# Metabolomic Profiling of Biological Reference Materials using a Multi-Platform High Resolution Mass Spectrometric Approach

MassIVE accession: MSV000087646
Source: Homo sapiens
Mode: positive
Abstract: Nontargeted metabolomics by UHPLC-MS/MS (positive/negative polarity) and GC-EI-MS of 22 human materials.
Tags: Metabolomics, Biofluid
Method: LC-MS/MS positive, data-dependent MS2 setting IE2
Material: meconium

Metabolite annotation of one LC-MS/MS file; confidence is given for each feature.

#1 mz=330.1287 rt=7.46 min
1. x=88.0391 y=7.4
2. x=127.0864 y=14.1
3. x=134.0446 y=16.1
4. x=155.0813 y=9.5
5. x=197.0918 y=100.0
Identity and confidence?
C13H20N3O7+; most likely C13H19N3O7 as [M+H]+. No structure assigned. Confidence 0.94.
Assigned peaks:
- 197.0918 C9H13N2O3+
- 155.0813 C7H11N2O2+
- 134.0446 C4H8NO4+
- 127.0864 C6H11N2O+
- 88.0391 C3H6NO2+
Candidates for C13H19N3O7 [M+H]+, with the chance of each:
- CC(C)C1N=C(O)C(CC(=O)NC(CC(=O)O)C(=O)O)N=C1O (in silico), p=0.10
- none of these, p=0.90

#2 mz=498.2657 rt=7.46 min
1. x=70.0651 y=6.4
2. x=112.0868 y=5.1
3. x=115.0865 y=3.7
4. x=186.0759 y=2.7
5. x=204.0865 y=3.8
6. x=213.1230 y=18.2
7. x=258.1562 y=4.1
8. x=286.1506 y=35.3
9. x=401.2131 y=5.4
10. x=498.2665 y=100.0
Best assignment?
C21H36N7O7+; most likely C21H35N7O7 as [M+H]+. No structure assigned. Likely class: Polypeptides. Confidence 1.00.
Assigned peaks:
- 498.2665 C21H36N7O7+ (precursor)
- 401.2131 C16H29N6O6+
- 286.1506 C11H20N5O4+
- 258.1562 C10H20N5O3+
- 213.1230 C10H17N2O3+
- 204.0865 C8H14NO5+
- 186.0759 C8H12NO4+
- 115.0865 C5H11N2O+
- 112.0868 C5H10N3+
- 70.0651 C4H8N+

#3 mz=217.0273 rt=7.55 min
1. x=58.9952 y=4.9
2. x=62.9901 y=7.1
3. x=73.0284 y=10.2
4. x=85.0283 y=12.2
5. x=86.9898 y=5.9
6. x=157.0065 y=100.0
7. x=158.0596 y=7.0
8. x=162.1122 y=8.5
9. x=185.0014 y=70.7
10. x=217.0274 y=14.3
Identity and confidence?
C7H9N2O4S+; most likely C7H8N2O4S as [M+H]+. No structure assigned. Confidence 0.99.
Assigned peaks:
- 217.0274 C7H9N2O4S+ (precursor)
- 185.0014 C6H5N2O3S+
- 157.0065 C5H5N2O2S+
- 86.9898 C3H3OS+
- 85.0283 C4H5O2+
- 73.0284 C3H5O2+
- 62.9901 CH3OS+
- 58.9952 C2H3S+

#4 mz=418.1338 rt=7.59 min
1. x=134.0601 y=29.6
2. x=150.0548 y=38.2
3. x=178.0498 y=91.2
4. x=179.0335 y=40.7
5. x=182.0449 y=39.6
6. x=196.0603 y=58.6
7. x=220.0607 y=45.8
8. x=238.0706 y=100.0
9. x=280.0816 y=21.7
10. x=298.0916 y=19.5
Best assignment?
Composition C17H24NO11+; not identified further. Confidence 1.00.
Assigned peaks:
- 298.0916 C13H16NO7+
- 280.0816 C13H14NO6+
- 238.0706 C11H12NO5+
- 220.0607 C11H10NO4+
- 196.0603 C9H10NO4+
- 182.0449 C8H8NO4+
- 179.0335 C9H7O4+
- 178.0498 C9H8NO3+
- 150.0548 C8H8NO2+
- 134.0601 C8H8NO+

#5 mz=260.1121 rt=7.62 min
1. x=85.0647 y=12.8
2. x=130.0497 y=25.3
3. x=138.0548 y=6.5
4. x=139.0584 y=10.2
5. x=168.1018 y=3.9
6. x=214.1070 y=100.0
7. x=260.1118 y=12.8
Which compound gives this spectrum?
C11H18NO6+; most likely C11H17NO6 as [M+H]+. No structure assigned. Likely class: Carboxylic acids and derivatives. Confidence 0.93.
Assigned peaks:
- 260.1118 C11H18NO6+ (precursor)
- 214.1070 C10H16NO4+
- 138.0548 C7H8NO2+
- 130.0497 C5H8NO3+
- 85.0647 C5H9O+

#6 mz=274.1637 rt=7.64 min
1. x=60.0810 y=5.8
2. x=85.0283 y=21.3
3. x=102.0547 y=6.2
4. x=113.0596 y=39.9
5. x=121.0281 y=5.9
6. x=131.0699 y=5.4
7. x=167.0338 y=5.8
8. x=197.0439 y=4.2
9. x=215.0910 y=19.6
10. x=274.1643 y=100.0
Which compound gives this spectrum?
Fragments are those of a acylcarnitine. Mass fits CAR 6:1;O, C13H23NO5, as [M+H]+.
Assigned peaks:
- 274.1643 C13H24NO5+ (precursor)
- 215.0910 C10H15O5+
- 131.0699 C6H11O3+
- 121.0281 C7H5O2+
- 113.0596 C6H9O2+
- 102.0547 C4H8NO2+
- 85.0283 C4H5O2+
- 60.0810 C3H10N+

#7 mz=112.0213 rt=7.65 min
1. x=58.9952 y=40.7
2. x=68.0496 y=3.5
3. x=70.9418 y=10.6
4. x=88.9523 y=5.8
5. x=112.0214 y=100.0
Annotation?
Composition C5H6NS+; not identified further. Confidence 0.90.
Assigned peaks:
- 112.0214 C5H6NS+ (precursor)
- 68.0496 C4H6N+
- 58.9952 C2H3S+

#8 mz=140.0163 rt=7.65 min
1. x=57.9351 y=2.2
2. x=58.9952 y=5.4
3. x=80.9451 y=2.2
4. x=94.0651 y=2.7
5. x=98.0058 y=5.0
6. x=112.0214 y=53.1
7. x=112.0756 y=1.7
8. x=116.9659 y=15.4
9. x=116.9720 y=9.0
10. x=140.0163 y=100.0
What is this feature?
Composition C6H6NOS+; not identified further. Confidence 0.99.
Assigned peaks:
- 140.0163 C6H6NOS+ (precursor)
- 112.0214 C5H6NS+
- 98.0058 C4H4NS+
- 58.9952 C2H3S+

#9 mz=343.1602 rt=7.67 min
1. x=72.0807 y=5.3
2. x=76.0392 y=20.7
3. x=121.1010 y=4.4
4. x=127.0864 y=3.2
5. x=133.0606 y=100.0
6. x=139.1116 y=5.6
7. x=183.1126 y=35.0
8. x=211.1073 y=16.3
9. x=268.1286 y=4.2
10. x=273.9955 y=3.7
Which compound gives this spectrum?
C14H23N4O6+; most likely C14H22N4O6 as [M+H]+. No structure assigned. Confidence 0.85.
Assigned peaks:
- 268.1286 C12H18N3O4+
- 211.1073 C10H15N2O3+
- 183.1126 C9H15N2O2+
- 139.1116 C9H15O+
- 133.0606 C4H9N2O3+
- 121.1010 C9H13+
- 76.0392 C2H6NO2+
- 72.0807 C4H10N+

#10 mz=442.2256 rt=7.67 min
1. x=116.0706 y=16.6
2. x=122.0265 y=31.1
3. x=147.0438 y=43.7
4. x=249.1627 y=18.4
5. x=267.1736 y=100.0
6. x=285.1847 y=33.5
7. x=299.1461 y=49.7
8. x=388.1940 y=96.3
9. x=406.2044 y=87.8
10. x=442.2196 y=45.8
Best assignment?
C22H36NO6S+; most likely C22H35NO6S as [M+H]+. No structure assigned. Confidence 0.94.
Assigned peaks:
- 406.2044 C22H32NO4S+
- 388.1940 C22H30NO3S+
- 299.1461 C19H23OS+
- 285.1847 C19H25O2+
- 267.1736 C19H23O+
- 249.1627 C19H21+
- 147.0438 C9H7O2+
- 122.0265 C3H8NO2S+
- 116.0706 C5H10NO2+

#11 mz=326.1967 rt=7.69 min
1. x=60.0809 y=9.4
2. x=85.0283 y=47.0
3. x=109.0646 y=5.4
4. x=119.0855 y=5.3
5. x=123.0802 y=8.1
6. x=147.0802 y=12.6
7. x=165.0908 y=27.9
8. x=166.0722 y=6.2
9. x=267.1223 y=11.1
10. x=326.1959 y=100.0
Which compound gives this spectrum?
Level 3: CAR 10:3;O | C17H27NO5 | [M+H]+.
Assigned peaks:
- 326.1959 C17H28NO5+ (precursor)
- 267.1223 C14H19O5+
- 165.0908 C10H13O2+
- 147.0802 C10H11O+
- 123.0802 C8H11O+
- 119.0855 C9H11+
- 109.0646 C7H9O+
- 85.0283 C4H5O2+
- 60.0809 C3H10N+

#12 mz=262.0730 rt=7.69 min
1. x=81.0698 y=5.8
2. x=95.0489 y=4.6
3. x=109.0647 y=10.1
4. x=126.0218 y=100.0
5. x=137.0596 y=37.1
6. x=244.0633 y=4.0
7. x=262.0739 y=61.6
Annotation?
Composition C10H16NO5S+; not identified further. Confidence 0.98.
Assigned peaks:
- 262.0739 C10H16NO5S+ (precursor)
- 244.0633 C10H14NO4S+
- 137.0596 C8H9O2+
- 126.0218 C2H8NO3S+
- 109.0647 C7H9O+
- 95.0489 C6H7O+
- 81.0698 C6H9+

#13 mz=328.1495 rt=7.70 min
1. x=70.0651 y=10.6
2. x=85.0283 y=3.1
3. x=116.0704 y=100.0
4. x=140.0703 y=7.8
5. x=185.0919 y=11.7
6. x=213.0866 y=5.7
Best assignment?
C14H22N3O6+; most likely C14H21N3O6 as [M+H]+. No structure assigned. Confidence 0.91.
Assigned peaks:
- 213.0866 C9H13N2O4+
- 185.0919 C8H13N2O3+
- 140.0703 C7H10NO2+
- 116.0704 C5H10NO2+
- 70.0651 C4H8N+
Candidates, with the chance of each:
- CC(O)C(NC(=O)C1CCC(=O)N1)C(=O)N1CCCC1C(=O)O as [M+H]+ (in silico), p=0.16
- Glu-Thr-Pro, CC(O)C(NC(=O)C(N)CCC(=O)O)C(=O)N1CCCC1C(=O)O as [M+H-H2O]+, p=0.05
- none of these, p=0.79

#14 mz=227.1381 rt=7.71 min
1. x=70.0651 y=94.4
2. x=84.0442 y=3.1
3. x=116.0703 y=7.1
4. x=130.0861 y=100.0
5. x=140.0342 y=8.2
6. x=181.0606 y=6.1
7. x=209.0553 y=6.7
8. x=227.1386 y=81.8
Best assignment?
C11H19N2O3+; most likely C11H18N2O3 as [M+H]+. No structure assigned. Likely class: Carboxylic acids and derivatives. Confidence 0.98.
Assigned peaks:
- 227.1386 C11H19N2O3+ (precursor)
- 140.0342 C6H6NO3+
- 130.0861 C6H12NO2+
- 116.0703 C5H10NO2+
- 70.0651 C4H8N+

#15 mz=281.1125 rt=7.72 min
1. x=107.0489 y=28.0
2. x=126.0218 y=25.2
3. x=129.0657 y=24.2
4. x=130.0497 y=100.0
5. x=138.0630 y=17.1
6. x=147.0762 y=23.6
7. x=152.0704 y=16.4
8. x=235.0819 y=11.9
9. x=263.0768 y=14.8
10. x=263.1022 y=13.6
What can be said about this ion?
C13H17N2O5+; most likely C13H16N2O5 as [M+H]+. No structure assigned. Likely class: Carboxylic acids and derivatives. Confidence 0.94.
Assigned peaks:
- 263.1022 C13H15N2O4+
- 152.0704 C8H10NO2+
- 147.0762 C5H11N2O3+
- 130.0497 C5H8NO3+
- 129.0657 C5H9N2O2+
- 107.0489 C7H7O+
Candidates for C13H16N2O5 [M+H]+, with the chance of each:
- 3-hydroxyphenylacetoylglutamine, NC(=O)CCC(NC(=O)Cc1cccc(O)c1)C(=O)O, p=0.18
- NC(=O)CCC(NC(=O)Cc1ccc(O)cc1)C(=O)O (in silico), p=0.17
- none of these, p=0.65

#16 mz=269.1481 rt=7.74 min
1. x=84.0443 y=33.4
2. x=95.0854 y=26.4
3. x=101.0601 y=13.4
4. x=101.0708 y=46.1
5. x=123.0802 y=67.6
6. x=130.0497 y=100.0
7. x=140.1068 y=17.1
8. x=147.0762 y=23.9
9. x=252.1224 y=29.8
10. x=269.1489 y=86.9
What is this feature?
Level 3: related to the [M+H]+ ion of a known compound, CCCCC=CC(=O)NC(CCC(N)=O)C(=O)O, with +C (+12.0000 Da). Ion C13H21N2O4+, neutral C13H20N2O4. The link is tentative.
Assigned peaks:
- 269.1489 C13H21N2O4+ (precursor)
- 252.1224 C13H18NO4+
- 147.0762 C5H11N2O3+
- 140.1068 C8H14NO+
- 130.0497 C5H8NO3+
- 123.0802 C8H11O+
- 101.0708 C4H9N2O+
- 95.0854 C7H11+
- 84.0443 C4H6NO+

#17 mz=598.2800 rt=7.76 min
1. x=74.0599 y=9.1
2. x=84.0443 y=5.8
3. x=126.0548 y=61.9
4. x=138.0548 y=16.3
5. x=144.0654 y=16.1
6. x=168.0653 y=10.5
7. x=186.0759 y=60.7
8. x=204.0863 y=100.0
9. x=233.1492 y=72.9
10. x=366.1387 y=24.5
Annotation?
C24H44N3O14+; most likely C24H43N3O14 as [M+H]+. No structure assigned. Likely class: Organooxygen compounds. Confidence 1.00.
Assigned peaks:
- 366.1387 C14H24NO10+
- 233.1492 C10H21N2O4+
- 204.0863 C8H14NO5+
- 186.0759 C8H12NO4+
- 168.0653 C8H10NO3+
- 144.0654 C6H10NO3+
- 138.0548 C7H8NO2+
- 126.0548 C6H8NO2+
- 84.0443 C4H6NO+
- 74.0599 C3H8NO+
Candidates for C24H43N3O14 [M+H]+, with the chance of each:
- CCC(C)C(NC(=O)C(N)C(C)OC1OC(CO)C(O)C(OC2OC(CO)C(O)C(O)C2O)C1NC(C)=O)C(=O)O (in silico), p=0.08
- CC(=O)NC1C(OC(C)C(N)C(=O)NC(CC(C)C)C(=O)O)OC(CO)C(O)C1OC1OC(CO)C(O)C(O)C1O (in silico), p=0.04
- none of these, p=0.88

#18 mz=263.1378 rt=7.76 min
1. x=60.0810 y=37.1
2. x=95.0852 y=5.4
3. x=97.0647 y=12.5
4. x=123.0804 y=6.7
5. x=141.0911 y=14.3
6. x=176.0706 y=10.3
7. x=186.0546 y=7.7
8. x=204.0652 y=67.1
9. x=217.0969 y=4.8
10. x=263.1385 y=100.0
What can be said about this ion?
Composition C14H19N2O3+; not identified further. Confidence 0.99.
Assigned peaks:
- 263.1385 C14H19N2O3+ (precursor)
- 217.0969 C12H13N2O2+
- 204.0652 C11H10NO3+
- 186.0546 C11H8NO2+
- 176.0706 C10H10NO2+
- 141.0911 C8H13O2+
- 123.0804 C8H11O+
- 97.0647 C6H9O+
- 95.0852 C7H11+
- 60.0810 C3H10N+
Candidates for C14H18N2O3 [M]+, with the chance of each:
- C[N+](C)(C)C(Cc1c[nH]c2ccc(O)cc12)C(=O)[O-], p=0.10
- none of these, p=0.90

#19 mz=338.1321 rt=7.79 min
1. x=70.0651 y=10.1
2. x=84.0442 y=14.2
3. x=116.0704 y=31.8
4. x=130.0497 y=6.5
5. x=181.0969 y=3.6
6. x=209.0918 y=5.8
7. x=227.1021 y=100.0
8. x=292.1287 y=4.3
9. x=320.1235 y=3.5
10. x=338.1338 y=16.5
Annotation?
Composition C15H20N3O6+; not identified further. Confidence 1.00.
Assigned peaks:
- 338.1338 C15H20N3O6+ (precursor)
- 292.1287 C14H18N3O4+
- 227.1021 C10H15N2O4+
- 209.0918 C10H13N2O3+
- 130.0497 C5H8NO3+
- 116.0704 C5H10NO2+
- 84.0442 C4H6NO+
- 70.0651 C4H8N+

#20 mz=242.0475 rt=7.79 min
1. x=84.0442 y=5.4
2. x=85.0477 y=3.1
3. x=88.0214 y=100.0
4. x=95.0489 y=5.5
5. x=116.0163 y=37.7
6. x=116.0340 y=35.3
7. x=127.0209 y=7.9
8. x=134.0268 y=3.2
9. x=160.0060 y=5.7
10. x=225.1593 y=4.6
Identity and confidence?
Ion formula probably C10H12NO4S+. Confidence 0.81.
Assigned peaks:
- 160.0060 C5H6NO3S+
- 127.0209 C6H7OS+
- 116.0340 C4H6NO3+
- 116.0163 C4H6NOS+
- 95.0489 C6H7O+
- 88.0214 C3H6NS+
- 84.0442 C4H6NO+

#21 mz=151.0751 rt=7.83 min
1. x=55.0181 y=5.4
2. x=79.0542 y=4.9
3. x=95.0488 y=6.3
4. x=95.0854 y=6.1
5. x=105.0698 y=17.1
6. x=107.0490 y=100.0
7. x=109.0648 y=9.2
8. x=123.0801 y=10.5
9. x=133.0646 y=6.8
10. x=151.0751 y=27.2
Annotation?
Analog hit: 3-(2-hydroxyphenyl)propanoate | O=C(O)CCc1ccccc1O | [M+H-H2O]+ | delta +2.0157 | +H2. That gives C9H11O2+. Suggests two more hydrogens (a reduced form). The scaffold is a hypothesis.
Assigned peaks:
- 151.0751 C9H11O2+ (precursor)
- 123.0801 C8H11O+
- 109.0648 C7H9O+
- 107.0490 C7H7O+
- 105.0698 C8H9+
- 95.0854 C7H11+
- 95.0488 C6H7O+
- 79.0542 C6H7+
- 55.0181 C3H3O+

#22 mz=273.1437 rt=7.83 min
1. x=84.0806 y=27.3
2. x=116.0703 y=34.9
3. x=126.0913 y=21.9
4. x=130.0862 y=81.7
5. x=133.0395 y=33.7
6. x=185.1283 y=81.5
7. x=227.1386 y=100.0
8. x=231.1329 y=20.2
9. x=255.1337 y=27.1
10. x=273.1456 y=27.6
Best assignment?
C12H21N2O5+; most likely C12H20N2O5 as [M+H]+. No structure assigned. Confidence 0.99.
Assigned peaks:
- 273.1456 C12H21N2O5+ (precursor)
- 255.1337 C12H19N2O4+
- 231.1329 C10H19N2O4+
- 227.1386 C11H19N2O3+
- 185.1283 C9H17N2O2+
- 133.0395 C7H5N2O+
- 130.0862 C6H12NO2+
- 126.0913 C7H12NO+
- 116.0703 C5H10NO2+
- 84.0806 C5H10N+
Candidates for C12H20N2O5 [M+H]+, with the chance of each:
- CCC(NC(C)C(=O)N1CCCC1C(=O)O)C(=O)O, p=0.39
- CC(C)C(NCC(=O)N1CCCC1C(=O)O)C(=O)O (in silico), p=0.04
- none of these, p=0.57

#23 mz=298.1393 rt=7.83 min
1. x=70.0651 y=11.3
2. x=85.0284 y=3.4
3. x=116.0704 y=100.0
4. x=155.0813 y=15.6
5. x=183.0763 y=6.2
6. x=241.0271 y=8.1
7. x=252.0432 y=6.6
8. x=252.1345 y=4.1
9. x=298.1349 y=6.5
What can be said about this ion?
C13H20N3O5+; most likely C13H19N3O5 as [M+H]+. No structure assigned. Confidence 0.82.
Assigned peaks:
- 252.1345 C12H18N3O3+
- 183.0763 C8H11N2O3+
- 155.0813 C7H11N2O2+
- 116.0704 C5H10NO2+
- 70.0651 C4H8N+
Candidates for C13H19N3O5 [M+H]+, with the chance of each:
- CC(NC(=O)C1CCC(=O)N1)C(=O)N1CCCC1C(=O)O (in silico), p=0.22
- none of these, p=0.78

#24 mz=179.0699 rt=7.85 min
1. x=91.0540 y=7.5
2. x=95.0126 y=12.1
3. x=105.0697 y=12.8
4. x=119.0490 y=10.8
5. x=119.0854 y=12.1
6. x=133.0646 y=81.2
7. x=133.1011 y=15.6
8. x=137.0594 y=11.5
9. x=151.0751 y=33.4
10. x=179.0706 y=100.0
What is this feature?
Composition C10H11O3+; not identified further. Confidence 1.00.
Assigned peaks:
- 179.0706 C10H11O3+ (precursor)
- 151.0751 C9H11O2+
- 137.0594 C8H9O2+
- 133.0646 C9H9O+
- 119.0490 C8H7O+
- 105.0697 C8H9+
- 95.0126 C5H3O2+
- 91.0540 C7H7+

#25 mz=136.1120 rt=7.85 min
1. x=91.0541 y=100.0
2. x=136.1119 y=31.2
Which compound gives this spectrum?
Composition C9H14N+; not identified further. Confidence 1.00.
Assigned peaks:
- 136.1119 C9H14N+ (precursor)
- 91.0541 C7H7+

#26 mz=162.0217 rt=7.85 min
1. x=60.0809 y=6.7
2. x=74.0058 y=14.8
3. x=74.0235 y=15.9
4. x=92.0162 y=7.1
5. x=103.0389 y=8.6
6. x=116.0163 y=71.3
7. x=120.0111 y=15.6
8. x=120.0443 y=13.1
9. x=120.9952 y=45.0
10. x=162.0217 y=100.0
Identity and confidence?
Composition C5H8NO3S+; not identified further. Likely class: Carboxylic acids and derivatives. Confidence 1.00.
Assigned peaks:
- 162.0217 C5H8NO3S+ (precursor)
- 120.9952 C3H5O3S+
- 120.0111 C3H6NO2S+
- 116.0163 C4H6NOS+
- 103.0389 C4H7O3+
- 92.0162 C2H6NOS+
- 74.0235 C2H4NO2+
- 74.0058 C2H4NS+

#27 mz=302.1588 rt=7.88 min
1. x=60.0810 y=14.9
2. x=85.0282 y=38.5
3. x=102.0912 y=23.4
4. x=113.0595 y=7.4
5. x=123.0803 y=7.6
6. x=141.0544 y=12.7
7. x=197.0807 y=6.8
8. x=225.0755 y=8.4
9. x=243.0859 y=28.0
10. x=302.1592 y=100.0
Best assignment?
Fragments are those of a acylcarnitine. Mass fits CAR 7:2;O2, C14H23NO6, as [M+H]+.
Assigned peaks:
- 302.1592 C14H24NO6+ (precursor)
- 243.0859 C11H15O6+
- 225.0755 C11H13O5+
- 197.0807 C10H13O4+
- 141.0544 C7H9O3+
- 123.0803 C8H11O+
- 113.0595 C6H9O2+
- 102.0912 C5H12NO+
- 85.0282 C4H5O2+
- 60.0810 C3H10N+

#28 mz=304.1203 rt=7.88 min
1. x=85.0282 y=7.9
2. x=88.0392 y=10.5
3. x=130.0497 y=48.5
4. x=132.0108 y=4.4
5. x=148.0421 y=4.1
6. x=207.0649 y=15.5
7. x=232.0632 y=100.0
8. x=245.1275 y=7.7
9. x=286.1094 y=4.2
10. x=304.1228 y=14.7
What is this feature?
Ion formula probably C13H22NO5S+. Confidence 0.61.
Assigned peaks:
- 304.1228 C13H22NO5S+ (precursor)
- 286.1094 C13H20NO4S+
- 232.0632 C9H14NO4S+
- 207.0649 C11H11O4+
- 148.0421 C5H10NO2S+
- 132.0108 C4H6NO2S+
- 130.0497 C5H8NO3+
- 88.0392 C3H6NO2+
- 85.0282 C4H5O2+

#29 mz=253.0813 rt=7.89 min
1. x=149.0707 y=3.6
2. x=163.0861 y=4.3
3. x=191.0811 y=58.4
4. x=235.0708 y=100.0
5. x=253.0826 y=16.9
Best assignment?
C11H13N2O5+; most likely C11H12N2O5 as [M+H]+. No structure assigned. Confidence 0.71.
Assigned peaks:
- 253.0826 C11H13N2O5+ (precursor)
- 235.0708 C11H11N2O4+
- 191.0811 C10H11N2O2+
- 163.0861 C9H11N2O+

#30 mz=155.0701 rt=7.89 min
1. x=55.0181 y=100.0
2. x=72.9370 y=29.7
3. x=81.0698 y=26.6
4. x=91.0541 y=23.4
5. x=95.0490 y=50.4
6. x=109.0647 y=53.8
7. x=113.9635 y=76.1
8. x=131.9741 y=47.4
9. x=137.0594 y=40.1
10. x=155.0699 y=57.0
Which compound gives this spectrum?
Composition C8H11O3+; not identified further. Confidence 0.99.
Assigned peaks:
- 155.0699 C8H11O3+ (precursor)
- 137.0594 C8H9O2+
- 109.0647 C7H9O+
- 95.0490 C6H7O+
- 91.0541 C7H7+
- 81.0698 C6H9+
- 55.0181 C3H3O+

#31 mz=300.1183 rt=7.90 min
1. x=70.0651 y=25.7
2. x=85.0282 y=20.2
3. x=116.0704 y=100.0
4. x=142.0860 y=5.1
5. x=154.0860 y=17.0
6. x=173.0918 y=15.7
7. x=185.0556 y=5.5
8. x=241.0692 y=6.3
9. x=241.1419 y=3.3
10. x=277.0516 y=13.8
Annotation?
C12H18N3O6+; most likely C12H17N3O6 as [M+H]+. No structure assigned. Likely class: Carboxylic acids and derivatives. Confidence 0.95.
Assigned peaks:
- 185.0556 C7H9N2O4+
- 173.0918 C7H13N2O3+
- 154.0860 C8H12NO2+
- 142.0860 C7H12NO2+
- 116.0704 C5H10NO2+
- 85.0282 C4H5O2+
- 70.0651 C4H8N+

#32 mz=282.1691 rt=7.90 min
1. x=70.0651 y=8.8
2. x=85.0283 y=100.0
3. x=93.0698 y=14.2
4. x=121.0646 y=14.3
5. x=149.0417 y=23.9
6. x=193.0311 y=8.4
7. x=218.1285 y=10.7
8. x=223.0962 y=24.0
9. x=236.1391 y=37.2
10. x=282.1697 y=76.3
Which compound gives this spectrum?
Composition C15H24NO4+; not identified further. Confidence 0.99.
Assigned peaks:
- 282.1697 C15H24NO4+ (precursor)
- 223.0962 C12H15O4+
- 121.0646 C8H9O+
- 93.0698 C7H9+
- 85.0283 C4H5O2+
- 70.0651 C4H8N+

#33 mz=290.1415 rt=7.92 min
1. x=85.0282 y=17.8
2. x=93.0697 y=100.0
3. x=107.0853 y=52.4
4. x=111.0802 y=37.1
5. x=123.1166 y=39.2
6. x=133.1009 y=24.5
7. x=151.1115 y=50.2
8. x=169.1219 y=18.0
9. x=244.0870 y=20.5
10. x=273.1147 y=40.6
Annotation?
Composition C13H24NO4S+; not identified further. Confidence 1.00.
Assigned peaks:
- 273.1147 C13H21O4S+
- 169.1219 C10H17O2+
- 151.1115 C10H15O+
- 133.1009 C10H13+
- 123.1166 C9H15+
- 111.0802 C7H11O+
- 107.0853 C8H11+
- 93.0697 C7H9+
- 85.0282 C4H5O2+

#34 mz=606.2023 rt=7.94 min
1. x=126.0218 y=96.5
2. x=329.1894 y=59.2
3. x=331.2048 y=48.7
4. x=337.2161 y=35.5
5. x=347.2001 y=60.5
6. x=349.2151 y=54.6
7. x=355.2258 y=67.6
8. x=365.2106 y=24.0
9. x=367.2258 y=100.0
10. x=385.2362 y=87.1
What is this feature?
Composition C26H40NO11S2+; not identified further. This ion alone may not settle the call. Confidence 0.93.
Assigned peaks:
- 385.2362 C24H33O4+
- 367.2258 C24H31O3+
- 365.2106 C24H29O3+
- 355.2258 C23H31O3+
- 349.2151 C24H29O2+
- 347.2001 C24H27O2+
- 337.2161 C23H29O2+
- 331.2048 C24H27O+
- 329.1894 C24H25O+
- 126.0218 C2H8NO3S+

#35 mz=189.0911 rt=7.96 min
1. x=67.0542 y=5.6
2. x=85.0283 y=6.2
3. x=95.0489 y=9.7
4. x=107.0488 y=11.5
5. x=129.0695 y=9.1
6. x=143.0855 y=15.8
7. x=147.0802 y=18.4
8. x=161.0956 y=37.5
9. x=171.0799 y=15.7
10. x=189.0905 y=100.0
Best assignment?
Composition C12H13O2+; not identified further. Confidence 1.00.
Assigned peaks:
- 189.0905 C12H13O2+ (precursor)
- 171.0799 C12H11O+
- 161.0956 C11H13O+
- 147.0802 C10H11O+
- 143.0855 C11H11+
- 129.0695 C10H9+
- 107.0488 C7H7O+
- 95.0489 C6H7O+
- 85.0283 C4H5O2+
- 67.0542 C5H7+

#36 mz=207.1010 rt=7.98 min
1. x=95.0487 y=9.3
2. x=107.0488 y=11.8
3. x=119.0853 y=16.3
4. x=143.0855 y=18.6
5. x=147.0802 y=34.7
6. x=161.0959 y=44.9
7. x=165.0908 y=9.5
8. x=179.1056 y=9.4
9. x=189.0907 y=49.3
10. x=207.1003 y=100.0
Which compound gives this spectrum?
Composition C12H15O3+; not identified further. Confidence 1.00.
Assigned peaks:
- 207.1003 C12H15O3+ (precursor)
- 189.0907 C12H13O2+
- 179.1056 C11H15O2+
- 165.0908 C10H13O2+
- 161.0959 C11H13O+
- 147.0802 C10H11O+
- 143.0855 C11H11+
- 119.0853 C9H11+
- 107.0488 C7H7O+
- 95.0487 C6H7O+

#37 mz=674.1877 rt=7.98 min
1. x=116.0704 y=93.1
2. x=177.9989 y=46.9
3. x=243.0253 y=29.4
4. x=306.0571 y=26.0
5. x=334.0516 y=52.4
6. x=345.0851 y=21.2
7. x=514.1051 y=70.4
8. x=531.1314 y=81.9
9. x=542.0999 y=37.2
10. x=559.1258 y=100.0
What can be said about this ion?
C25H36N7O11S2+; most likely C25H35N7O11S2 as [M+H]+. No structure assigned. Confidence 0.94.
Assigned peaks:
- 559.1258 C20H27N6O9S2+
- 542.0999 C20H24N5O9S2+
- 531.1314 C19H27N6O8S2+
- 514.1051 C19H24N5O8S2+
- 116.0704 C5H10NO2+

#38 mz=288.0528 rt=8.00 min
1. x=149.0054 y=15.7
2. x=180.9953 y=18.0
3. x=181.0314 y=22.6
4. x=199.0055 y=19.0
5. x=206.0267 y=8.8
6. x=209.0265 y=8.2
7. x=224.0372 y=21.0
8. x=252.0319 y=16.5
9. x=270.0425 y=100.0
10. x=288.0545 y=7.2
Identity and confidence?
C11H14NO6S+; most likely C11H13NO6S as [M+H]+. No structure assigned. Confidence 0.97.
Assigned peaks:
- 288.0545 C11H14NO6S+ (precursor)
- 270.0425 C11H12NO5S+
- 252.0319 C11H10NO4S+
- 224.0372 C10H10NO3S+
- 209.0265 C10H9O3S+
- 206.0267 C10H8NO2S+
- 199.0055 C8H7O4S+
- 181.0314 C9H9O2S+
- 180.9953 C8H5O3S+
- 149.0054 C8H5OS+
